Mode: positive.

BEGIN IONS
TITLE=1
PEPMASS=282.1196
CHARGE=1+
70.0650 7 C4H8N+
72.0807 8 C4H10N+
87.0440 12 C4H7O2+ (C7H9N5O2 lost)
88.1119 9
89.0596 16 C4H9O2+ (C7H7N5O2 lost)
99.0441 9 C5H7O2+ (C6H9N5O2 lost)
120.0806 9 C8H10N+ (C3H6N4O4 lost)
123.0794 11 C8H11O+ (C3H5N5O3 lost)
136.0506 12 C6H6N3O+ (C5H10N2O3 lost)
136.0616 38 C5H6N5+ (C6H10O4 lost)
136.0753 7 C8H10NO+ (C3H6N4O3 lost)
150.0772 100 C6H8N5+ (C5H8O4 lost)
241.1044 11
264.1588 7
END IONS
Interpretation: The ion is C11H16N5O4+. Elutes at 0.5 min.

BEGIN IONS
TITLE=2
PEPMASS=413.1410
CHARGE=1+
70.0650 1
104.1065 1
120.0805 1
136.0503 4
184.0735 1
185.0415 3 C6H10NaO5+
189.0525 3 C9H10NaO3+
246.1229 1
250.0807 8 C11H15NaO5+•
251.0884 14 C11H16NaO5+ (C6H10O5 lost)
252.0918 1
280.1283 2
282.1442 2
413.1411 100 C17H26NaO10+ (precursor)
END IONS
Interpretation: Likely formula C17H26O10 ([M+Na]+, ion C17H26NaO10+). Elutes at 0.5 min.
Structure candidates for C17H26O10 [M+Na]+, most likely first: COc1cc(CC(O)CO)cc(OC)c1OC1OC(CO)C(O)C(O)C1O (0.30); other (0.70)

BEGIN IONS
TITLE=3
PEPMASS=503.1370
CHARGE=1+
177.0156 18 C7H6NaO4+
178.0235 9
179.0313 6 C7H8NaO4+
185.0417 8 C6H10NaO5+
198.0176 3
309.0566 3
318.0879 2
340.0761 11 C13H17NaO9+•
341.0839 100 C13H18NaO9+ (C6H10O5 lost)
342.0883 9
503.1359 97 C19H28NaO14+ (precursor)
END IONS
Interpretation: Likely formula C19H28O14 ([M+Na]+, ion C19H28NaO14+). Class: Organooxygen compounds. Elutes at 0.5 min.
Structure candidates for C19H28O14 [M+Na]+, most likely first: COc1cc(O)cc(OC2OC(CO)C(O)C(O)C2O)c1OC1OC(CO)C(O)C(O)C1O (in silico) (0.11); COc1c(OC2OC(CO)C(O)C(O)C2O)ccc(OC2OC(CO)C(O)C(O)C2O)c1O (in silico) (0.04); COc1cc(OC2OC(CO)C(O)C(O)C2O)cc(O)c1OC1OC(CO)C(O)C(O)C1O (in silico) (0.04); other (0.81)

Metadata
Source given for the study: built environment
Instrument: Q Exactive
Study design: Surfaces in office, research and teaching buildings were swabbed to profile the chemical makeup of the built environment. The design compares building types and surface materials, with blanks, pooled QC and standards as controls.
Surface location: elevatorFloor
Material: cloth surface swab
Extract: 50% ethanol
Setting: teaching building
Method: C18 positive ESI Q Exactive Plus
Title: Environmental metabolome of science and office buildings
